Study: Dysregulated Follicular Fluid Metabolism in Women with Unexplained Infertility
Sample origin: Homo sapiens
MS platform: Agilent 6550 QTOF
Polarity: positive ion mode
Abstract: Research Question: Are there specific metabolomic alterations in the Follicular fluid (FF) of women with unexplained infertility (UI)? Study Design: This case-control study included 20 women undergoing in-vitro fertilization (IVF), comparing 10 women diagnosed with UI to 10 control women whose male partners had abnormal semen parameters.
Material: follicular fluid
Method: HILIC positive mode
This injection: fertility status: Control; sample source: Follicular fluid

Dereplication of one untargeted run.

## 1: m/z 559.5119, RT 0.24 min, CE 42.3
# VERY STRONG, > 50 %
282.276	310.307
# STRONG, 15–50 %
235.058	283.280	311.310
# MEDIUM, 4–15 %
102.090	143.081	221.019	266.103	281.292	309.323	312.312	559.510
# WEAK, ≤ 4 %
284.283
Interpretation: Ion C34H68N2NaO2+, likely [M+Na]+ of C34H68N2O2; structure open. This ion alone may not settle the call. Estimated probability 0.90.
Peaks: m/z 102.090 C5H12NO+; m/z 281.292 C18H37N2+; m/z 282.276 C18H36NO+; m/z 309.323 C20H41N2+; m/z 310.307 C20H40NO+; m/z 559.510 C34H68N2NaO2+ (precursor)

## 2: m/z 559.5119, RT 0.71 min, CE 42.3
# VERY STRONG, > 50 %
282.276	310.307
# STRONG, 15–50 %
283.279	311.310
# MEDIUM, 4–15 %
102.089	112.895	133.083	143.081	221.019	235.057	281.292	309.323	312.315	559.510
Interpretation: Ion C34H68N2NaO2+, likely [M+Na]+ of C34H68N2O2; structure open. This ion alone may not settle the call. Estimated probability 0.91.
Peaks: m/z 143.081 C6H11N2O2+; m/z 281.292 C18H37N2+; m/z 282.276 C18H36NO+; m/z 309.323 C20H41N2+; m/z 310.307 C20H40NO+; m/z 559.510 C34H68N2NaO2+ (precursor)

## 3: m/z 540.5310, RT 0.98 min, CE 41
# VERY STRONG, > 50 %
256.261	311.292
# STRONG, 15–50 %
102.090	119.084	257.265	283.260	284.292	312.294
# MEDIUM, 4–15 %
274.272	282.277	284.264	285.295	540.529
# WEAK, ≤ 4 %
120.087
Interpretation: Composition C34H70NO3+; not identified further. Estimated probability 0.99.
Peaks: m/z 102.090 C5H12NO+; m/z 119.084 C9H11+; m/z 256.261 C16H34NO+; m/z 274.272 C16H36NO2+; m/z 282.277 C18H36NO+; m/z 283.260 C18H35O2+; m/z 284.292 C18H38NO+; m/z 311.292 C20H39O2+; m/z 540.529 C34H70NO3+ (precursor)

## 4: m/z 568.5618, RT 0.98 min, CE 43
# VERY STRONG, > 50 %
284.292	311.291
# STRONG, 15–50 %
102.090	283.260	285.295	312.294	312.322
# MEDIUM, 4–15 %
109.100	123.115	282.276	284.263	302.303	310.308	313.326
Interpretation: Composition C36H74NO3+; not identified further. Estimated probability 0.99.
Peaks: m/z 109.100 C8H13+; m/z 123.115 C9H15+; m/z 282.276 C18H36NO+; m/z 283.260 C18H35O2+; m/z 284.292 C18H38NO+; m/z 302.303 C18H40NO2+; m/z 310.308 C20H40NO+; m/z 311.291 C20H39O2+; m/z 312.322 C20H42NO+

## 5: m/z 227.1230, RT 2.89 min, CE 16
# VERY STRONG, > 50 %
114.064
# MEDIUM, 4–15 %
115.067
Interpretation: Composition C8H15N6O2+; not identified further. Estimated probability 0.97.
Peaks: m/z 114.064 C4H8N3O+

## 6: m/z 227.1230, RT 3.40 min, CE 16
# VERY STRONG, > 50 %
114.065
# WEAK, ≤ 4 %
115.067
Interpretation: Composition C8H15N6O2+; not identified further. Estimated probability 0.97.
Peaks: m/z 114.065 C4H8N3O+

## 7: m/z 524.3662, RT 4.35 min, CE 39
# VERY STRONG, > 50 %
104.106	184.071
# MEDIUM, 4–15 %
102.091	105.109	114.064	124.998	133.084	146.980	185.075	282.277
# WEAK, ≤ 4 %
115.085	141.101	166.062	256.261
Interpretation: Composition C26H55NO7P+; not identified further. Estimated probability 1.00.
Peaks: m/z 102.091 C5H12NO+; m/z 104.106 C5H14NO+; m/z 124.998 C2H6O4P+; m/z 184.071 C5H15NO4P+; m/z 282.277 C18H36NO+

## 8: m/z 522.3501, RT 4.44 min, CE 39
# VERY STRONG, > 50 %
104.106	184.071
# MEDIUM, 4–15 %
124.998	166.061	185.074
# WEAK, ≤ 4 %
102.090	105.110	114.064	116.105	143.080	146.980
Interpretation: Composition C26H53NO7P+; not identified further. Estimated probability 1.00.
Peaks: m/z 104.106 C5H14NO+; m/z 124.998 C2H6O4P+; m/z 166.061 C5H13NO3P+; m/z 184.071 C5H15NO4P+

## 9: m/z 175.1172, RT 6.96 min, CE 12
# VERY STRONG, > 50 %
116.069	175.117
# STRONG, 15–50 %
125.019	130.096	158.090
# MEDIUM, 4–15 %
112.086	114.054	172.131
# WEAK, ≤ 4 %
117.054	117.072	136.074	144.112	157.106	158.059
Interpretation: Ion C6H15N4O2+, likely [M+H]+ of C6H14N4O2; structure open. Estimated probability 0.94.
Possible structures for C6H14N4O2 [M+H]+ (probability): Arginine, NC(N)=NCCCC(N)C(=O)O (0.20); not listed (0.80)
Peaks: m/z 112.086 C5H10N3+; m/z 114.054 C5H8NO2+; m/z 116.069 C5H10NO2+; m/z 130.096 C5H12N3O+; m/z 158.090 C6H12N3O2+; m/z 175.117 C6H15N4O2+ (precursor)

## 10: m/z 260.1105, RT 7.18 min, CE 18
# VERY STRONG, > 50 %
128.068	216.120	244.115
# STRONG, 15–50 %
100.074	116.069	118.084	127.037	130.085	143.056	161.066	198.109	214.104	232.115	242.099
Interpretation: Composition C11H18NO6+; not identified further. Estimated probability 0.93.
Peaks: m/z 100.074 C5H10NO+; m/z 116.069 C5H10NO2+; m/z 118.084 C5H12NO2+; m/z 130.085 C6H12NO2+; m/z 214.104 C10H16NO4+; m/z 216.120 C10H18NO4+; m/z 242.099 C11H16NO5+

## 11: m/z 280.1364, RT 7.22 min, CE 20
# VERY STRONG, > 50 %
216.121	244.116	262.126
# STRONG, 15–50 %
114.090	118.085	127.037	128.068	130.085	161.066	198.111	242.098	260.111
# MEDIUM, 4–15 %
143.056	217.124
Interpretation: Ion C11H22NO7+, likely [M+H]+ of C11H21NO7; structure open. Estimated probability 0.94.
Possible structures for C11H21NO7 [M+H]+ (probability): CC(C)C(NCC(=O)C(O)C(O)C(O)CO)C(=O)O (0.22); N-(1-Deoxy-1-fructosyl)valine, CC(C)C(NCC1(O)OC(CO)C(O)C1O)C(=O)O (0.20); N-(1-deoxy-fructopyranos-1-yl)-valine betaine, CC(C)C(NCC1(O)OCC(O)C(O)C1O)C(=O)O (0.19); CC(C)C(NC(C=O)C(O)C(O)C(O)CO)C(=O)O (0.08); not listed (0.31)
Peaks: m/z 114.090 C6H12NO+; m/z 118.085 C5H12NO2+; m/z 127.037 C6H7O3+; m/z 130.085 C6H12NO2+; m/z 198.111 C10H16NO3+; m/z 216.121 C10H18NO4+; m/z 244.116 C11H18NO5+; m/z 262.126 C11H20NO6+

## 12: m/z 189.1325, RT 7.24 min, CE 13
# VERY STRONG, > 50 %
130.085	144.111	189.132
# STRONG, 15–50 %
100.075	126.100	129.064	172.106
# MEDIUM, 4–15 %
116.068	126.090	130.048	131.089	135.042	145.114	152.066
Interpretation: Ion C7H17N4O2+, likely [M+H]+ of C7H16N4O2; structure open. Estimated probability 0.78.
Peaks: m/z 100.075 C5H10NO+; m/z 129.064 C5H9N2O2+; m/z 130.085 C6H12NO2+; m/z 144.111 C6H14N3O+; m/z 172.106 C7H14N3O2+; m/z 189.132 C7H17N4O2+ (precursor)

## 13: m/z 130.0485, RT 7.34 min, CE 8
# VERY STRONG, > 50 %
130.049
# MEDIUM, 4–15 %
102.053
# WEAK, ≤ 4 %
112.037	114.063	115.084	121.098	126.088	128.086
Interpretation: Composition C5H8NO3+; not identified further. Estimated probability 0.96.
Peaks: m/z 102.053 C4H8NO2+; m/z 130.049 C5H8NO3+ (precursor)

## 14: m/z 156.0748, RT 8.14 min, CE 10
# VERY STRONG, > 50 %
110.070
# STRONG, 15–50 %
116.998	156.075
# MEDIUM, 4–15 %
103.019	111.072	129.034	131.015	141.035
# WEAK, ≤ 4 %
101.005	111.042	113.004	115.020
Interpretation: histidine, NC(Cc1c[nH]cn1)C(=O)O; C6H9N3O2, [M+H]+. No standard was run. Estimated probability 0.93.
Possible structures for C6H9N3O2 [M+H]+ (probability): histidine, NC(Cc1c[nH]cn1)C(=O)O (0.93); not listed (0.07)
Peaks: m/z 110.070 C5H8N3+ histidine immonium; m/z 156.075 C6H10N3O2+ (precursor)

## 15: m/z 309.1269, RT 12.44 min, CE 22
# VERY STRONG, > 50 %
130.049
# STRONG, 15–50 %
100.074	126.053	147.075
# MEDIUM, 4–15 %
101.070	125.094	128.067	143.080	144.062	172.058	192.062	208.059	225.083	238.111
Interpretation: Ion C11H21N2O8+, likely [M+H]+ of C11H20N2O8; structure open. Estimated probability 0.96.
Possible structures for C11H20N2O8 [M+H]+ (probability): NC(=O)CCC(NC1OC(CO)C(O)C(O)C1O)C(=O)O (0.18); NC(=O)CCC(NC(C=O)C(O)C(O)C(O)CO)C(=O)O (in silico) (0.03); not listed (0.79)
Peaks: m/z 100.074 C5H10NO+; m/z 101.070 C4H9N2O+; m/z 125.094 C8H13O+; m/z 126.053 C6H8NO2+; m/z 130.049 C5H8NO3+; m/z 143.080 C6H11N2O2+; m/z 147.075 C5H11N2O3+; m/z 172.058 C7H10NO4+; m/z 208.059 C10H10NO4+

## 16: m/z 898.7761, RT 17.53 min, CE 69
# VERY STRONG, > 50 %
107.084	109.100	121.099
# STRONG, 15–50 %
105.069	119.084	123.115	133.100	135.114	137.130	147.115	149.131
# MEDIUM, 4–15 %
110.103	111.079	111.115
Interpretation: Ion C57H104NO6+, likely [M+NH4]+ of C57H100O6; structure open. Estimated probability 0.97.
Peaks: m/z 105.069 C8H9+; m/z 107.084 C8H11+; m/z 109.100 C8H13+; m/z 111.079 C7H11O+; m/z 111.115 C8H15+; m/z 119.084 C9H11+; m/z 121.099 C9H13+; m/z 123.115 C9H15+; m/z 133.100 C10H13+; m/z 147.115 C11H15+; m/z 149.131 C11H17+

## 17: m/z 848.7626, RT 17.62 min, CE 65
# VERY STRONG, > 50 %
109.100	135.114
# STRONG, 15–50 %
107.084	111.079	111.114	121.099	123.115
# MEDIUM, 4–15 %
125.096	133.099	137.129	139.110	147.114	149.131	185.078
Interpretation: Ion formula probably C53H102NO6+.
Peaks: m/z 107.084 C8H11+; m/z 109.100 C8H13+; m/z 111.079 C7H11O+; m/z 121.099 C9H13+; m/z 123.115 C9H15+; m/z 125.096 C8H13O+; m/z 133.099 C10H13+; m/z 139.110 C9H15O+; m/z 149.131 C11H17+

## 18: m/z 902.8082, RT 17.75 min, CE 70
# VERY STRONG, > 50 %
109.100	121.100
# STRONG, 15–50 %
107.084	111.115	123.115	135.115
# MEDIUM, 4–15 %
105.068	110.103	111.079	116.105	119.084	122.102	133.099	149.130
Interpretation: Composition C57H108NO6+; not identified further. Class: Glycerolipids. Estimated probability 1.00.
Peaks: m/z 105.068 C8H9+; m/z 107.084 C8H11+; m/z 109.100 C8H13+; m/z 111.079 C7H11O+; m/z 119.084 C9H11+; m/z 121.100 C9H13+; m/z 123.115 C9H15+; m/z 149.130 C11H17+
